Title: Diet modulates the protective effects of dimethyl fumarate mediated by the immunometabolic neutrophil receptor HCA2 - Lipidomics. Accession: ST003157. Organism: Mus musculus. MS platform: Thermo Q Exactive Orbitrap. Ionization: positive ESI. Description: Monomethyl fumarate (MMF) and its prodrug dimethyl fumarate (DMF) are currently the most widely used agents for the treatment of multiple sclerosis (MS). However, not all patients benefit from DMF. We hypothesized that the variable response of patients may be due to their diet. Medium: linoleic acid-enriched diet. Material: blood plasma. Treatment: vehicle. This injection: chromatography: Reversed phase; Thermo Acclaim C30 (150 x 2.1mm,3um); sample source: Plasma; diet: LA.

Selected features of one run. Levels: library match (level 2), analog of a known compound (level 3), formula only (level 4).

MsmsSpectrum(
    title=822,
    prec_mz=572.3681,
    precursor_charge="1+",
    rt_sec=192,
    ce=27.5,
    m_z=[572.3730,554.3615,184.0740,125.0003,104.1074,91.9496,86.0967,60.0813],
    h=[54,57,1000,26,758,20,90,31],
    annotation=["precursor","C30H53NO6P+ (H2O lost)","C5H15NO4P+","","C5H14NO+","","C5H12N+",""]
)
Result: LPC 22:4, C30H54NO7P, [M+H]+; lysophosphatidylcholine by its class-specific fragments.

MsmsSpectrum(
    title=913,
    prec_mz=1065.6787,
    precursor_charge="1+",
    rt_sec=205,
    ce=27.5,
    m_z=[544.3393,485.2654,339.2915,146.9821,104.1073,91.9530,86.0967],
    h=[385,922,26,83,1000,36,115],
    annotation=["","","","C2H5NaO4P+","C5H14NO+","","C5H12N+"]
)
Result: The ion is C52H104N2NaO14P2+. Likely class: Glycerophospholipids. (p = 0.99)

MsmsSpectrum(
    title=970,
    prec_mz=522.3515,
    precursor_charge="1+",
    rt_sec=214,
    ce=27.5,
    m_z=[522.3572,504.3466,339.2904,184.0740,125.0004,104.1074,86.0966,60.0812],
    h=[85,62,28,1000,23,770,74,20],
    annotation=["precursor","C26H51NO6P+ (H2O lost)","C21H39O3+","C5H15NO4P+","","C5H14NO+","C5H12N+","C3H10N+"]
)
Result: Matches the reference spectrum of LPC 18:1: C26H52NO7P, ion [M+H]+. The chain is known only by its carbons and double bonds.

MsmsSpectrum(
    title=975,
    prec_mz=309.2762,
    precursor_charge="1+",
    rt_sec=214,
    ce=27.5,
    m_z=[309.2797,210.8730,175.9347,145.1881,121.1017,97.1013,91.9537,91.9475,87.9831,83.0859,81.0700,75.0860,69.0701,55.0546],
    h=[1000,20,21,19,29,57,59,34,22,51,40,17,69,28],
    annotation=["precursor","","","","C9H13+","C7H13+","","","","C6H11+","C6H9+","","C5H9+","C4H7+"]
)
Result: The ion is C20H37O2+. (p = 0.98).
Possible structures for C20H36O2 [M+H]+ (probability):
1-oxacyclohenicos-11-en-2-one, O=C1CCCCCCCCC=CCCCCCCCCCO1 0.12
none of these 0.88

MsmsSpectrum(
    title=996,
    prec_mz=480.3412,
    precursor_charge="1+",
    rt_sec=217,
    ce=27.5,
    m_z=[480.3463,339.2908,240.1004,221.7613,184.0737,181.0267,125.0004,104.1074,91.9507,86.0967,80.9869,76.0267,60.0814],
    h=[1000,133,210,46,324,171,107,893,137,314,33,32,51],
    annotation=["precursor","C21H39O3+","C8H19NO5P+","","C5H15NO4P+","C5H10O5P+","C2H6O4P+","C5H14NO+","","C5H12N+","","","C3H10N+"]
)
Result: Ion C24H51NO6P+, likely [M+H]+ of C24H50NO6P; structure open. Likely class: Glycerophospholipids. (p = 0.92)

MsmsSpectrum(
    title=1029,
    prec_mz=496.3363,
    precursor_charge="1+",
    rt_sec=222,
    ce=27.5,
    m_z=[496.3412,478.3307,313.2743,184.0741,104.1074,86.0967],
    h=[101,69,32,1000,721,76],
    annotation=["precursor","C24H49NO6P+ (H2O lost)","C19H37O3+","C5H15NO4P+","C5H14NO+","C5H12N+"]
)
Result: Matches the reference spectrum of LPC 16:0: C24H51NO7P, ion [M]+. Branching and the place of the chain on the backbone are not determined.

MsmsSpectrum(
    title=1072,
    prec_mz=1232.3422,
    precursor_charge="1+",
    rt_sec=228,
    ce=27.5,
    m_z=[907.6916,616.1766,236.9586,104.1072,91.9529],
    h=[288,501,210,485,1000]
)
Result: No annotation.

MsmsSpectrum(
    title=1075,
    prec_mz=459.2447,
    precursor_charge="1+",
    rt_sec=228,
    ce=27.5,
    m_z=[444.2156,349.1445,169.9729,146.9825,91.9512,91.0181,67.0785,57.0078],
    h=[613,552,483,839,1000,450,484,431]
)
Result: Unassigned.

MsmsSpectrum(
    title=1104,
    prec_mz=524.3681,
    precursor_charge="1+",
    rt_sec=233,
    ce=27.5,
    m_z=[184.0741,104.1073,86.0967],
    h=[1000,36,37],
    annotation=["C5H15NO4P+","",""]
)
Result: The ion is C26H55NO7P+. Likely class: Glycerophospholipids. (p = 1.00)

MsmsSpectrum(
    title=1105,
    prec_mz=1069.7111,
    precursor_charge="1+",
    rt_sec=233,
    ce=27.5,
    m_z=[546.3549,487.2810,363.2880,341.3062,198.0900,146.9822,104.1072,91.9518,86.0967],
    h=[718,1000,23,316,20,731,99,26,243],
    annotation=["","","","","","C2H5NaO4P+","C5H14NO+","","C5H12N+"]
)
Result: The ion is C52H108N2NaO14P2+. (p = 0.94)

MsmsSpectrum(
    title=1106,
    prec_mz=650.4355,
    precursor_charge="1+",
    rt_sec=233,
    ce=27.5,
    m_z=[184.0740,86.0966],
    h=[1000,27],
    annotation=["C5H15NO4P+",""]
)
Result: The ion is C33H65NO9P+. Likely class: Glycerophospholipids. (p = 1.00)

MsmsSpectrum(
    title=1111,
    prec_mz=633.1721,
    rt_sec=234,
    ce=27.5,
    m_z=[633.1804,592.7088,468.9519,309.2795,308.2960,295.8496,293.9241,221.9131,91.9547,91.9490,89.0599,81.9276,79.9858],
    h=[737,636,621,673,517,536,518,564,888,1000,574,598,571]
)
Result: No confident match or formula.

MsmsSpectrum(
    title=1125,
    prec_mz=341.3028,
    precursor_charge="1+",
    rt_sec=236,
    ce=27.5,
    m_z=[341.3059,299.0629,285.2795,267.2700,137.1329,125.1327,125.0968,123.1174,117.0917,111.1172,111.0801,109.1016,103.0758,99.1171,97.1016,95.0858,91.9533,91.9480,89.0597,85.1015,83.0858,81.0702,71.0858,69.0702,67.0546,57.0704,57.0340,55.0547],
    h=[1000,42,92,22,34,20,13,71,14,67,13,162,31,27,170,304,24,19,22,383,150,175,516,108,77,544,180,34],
    annotation=["precursor","","C18H37O2+ (C3H4O lost)","C18H35O+ (C3H6O2 lost)","C10H17+","","","C9H15+","","C8H15+","","C8H13+","C5H11O2+","C7H15+","C7H13+","C7H11+","","","","C6H13+","C6H11+","C6H9+","C5H11+","C5H9+","C5H7+","C4H9+","C3H5O+","C4H7+"]
)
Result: The ion is C21H41O3+. Likely class: Glycerolipids. (p = 1.00)

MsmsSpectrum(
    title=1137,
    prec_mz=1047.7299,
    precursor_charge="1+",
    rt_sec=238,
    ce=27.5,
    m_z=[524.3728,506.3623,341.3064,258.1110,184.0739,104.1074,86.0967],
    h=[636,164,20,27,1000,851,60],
    annotation=["","","","","C5H15NO4P+","C5H14NO+","C5H12N+"]
)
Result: The ion is C52H109N2O14P2+. (p = 0.99)

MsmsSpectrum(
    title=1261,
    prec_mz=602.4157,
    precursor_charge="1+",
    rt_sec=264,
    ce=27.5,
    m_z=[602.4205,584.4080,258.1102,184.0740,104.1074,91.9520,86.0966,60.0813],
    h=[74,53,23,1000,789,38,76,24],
    annotation=["precursor","C32H59NO6P+ (H2O lost)","","C5H15NO4P+","C5H14NO+","","C5H12N+",""]
)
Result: lysophosphatidylcholine; LPC 24:3; C32H60NO7P; [M+H]+. The chain is known only by its carbons and double bonds.

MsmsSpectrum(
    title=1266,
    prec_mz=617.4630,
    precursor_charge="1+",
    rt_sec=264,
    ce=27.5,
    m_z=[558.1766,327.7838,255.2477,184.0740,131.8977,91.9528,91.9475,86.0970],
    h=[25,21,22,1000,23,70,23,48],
    annotation=["","","","C5H15NO4P+","","","","C5H12N+"]
)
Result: sphingomyelin; SM 28:2;O2; C33H65N2O6P; [M+H]+.

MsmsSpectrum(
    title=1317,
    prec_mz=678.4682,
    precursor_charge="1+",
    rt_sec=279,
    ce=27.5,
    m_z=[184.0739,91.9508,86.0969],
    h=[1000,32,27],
    annotation=["C5H15NO4P+","",""]
)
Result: The ion is C35H69NO9P+. Likely class: Glycerophospholipids. (p = 0.97)

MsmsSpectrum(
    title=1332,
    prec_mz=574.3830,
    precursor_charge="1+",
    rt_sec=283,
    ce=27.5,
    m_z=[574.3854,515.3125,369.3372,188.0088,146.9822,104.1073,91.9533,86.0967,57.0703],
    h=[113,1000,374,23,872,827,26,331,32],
    annotation=["precursor","C25H49NaO7P+ (C3H9N lost)","C23H45O3+","","C2H5NaO4P+","C5H14NO+","","C5H12N+",""]
)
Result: Ion C28H58NNaO7P+, likely [M+Na]+ of C28H58NO7P; structure open. Likely class: Glycerophospholipids. (p = 0.98)

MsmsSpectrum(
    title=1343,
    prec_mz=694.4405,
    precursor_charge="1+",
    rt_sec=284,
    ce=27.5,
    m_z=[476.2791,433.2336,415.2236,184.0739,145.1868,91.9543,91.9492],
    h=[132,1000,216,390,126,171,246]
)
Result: Unassigned.

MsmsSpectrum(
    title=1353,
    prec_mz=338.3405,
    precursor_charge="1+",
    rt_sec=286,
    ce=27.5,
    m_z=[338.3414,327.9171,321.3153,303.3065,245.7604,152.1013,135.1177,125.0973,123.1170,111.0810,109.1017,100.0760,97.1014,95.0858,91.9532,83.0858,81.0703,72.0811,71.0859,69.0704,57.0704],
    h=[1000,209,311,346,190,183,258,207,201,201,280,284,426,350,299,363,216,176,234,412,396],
    annotation=["precursor","","C22H41O+ (NH3 lost)","C22H39+ (H2O + NH3 lost)","","","C10H15+","C8H13O+","C9H15+","C7H11O+","C8H13+","C5H10NO+","C7H13+","C7H11+","","C6H11+","C6H9+","C4H10N+","C5H11+","C5H9+","C4H9+"]
)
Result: Ion C22H44NO+, likely [M+H]+ of C22H43NO; structure open. (p = 0.70)

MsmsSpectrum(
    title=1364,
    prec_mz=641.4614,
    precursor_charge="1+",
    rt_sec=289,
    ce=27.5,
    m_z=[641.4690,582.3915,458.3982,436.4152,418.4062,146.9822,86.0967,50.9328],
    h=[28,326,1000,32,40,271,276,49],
    annotation=["precursor","C30H58NNaO6P+ (C3H9N lost)","","","","C2H5NaO4P+","C5H12N+",""]
)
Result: Ion C33H67N2NaO6P+, likely [M+Na]+ of C33H67N2O6P; structure open. Likely class: Sphingolipids. (p = 0.98)

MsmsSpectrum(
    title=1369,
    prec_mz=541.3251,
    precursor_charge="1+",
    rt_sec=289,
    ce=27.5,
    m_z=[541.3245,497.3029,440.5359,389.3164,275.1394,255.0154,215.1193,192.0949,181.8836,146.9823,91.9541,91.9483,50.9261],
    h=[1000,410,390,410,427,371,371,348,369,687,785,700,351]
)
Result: No annotation.
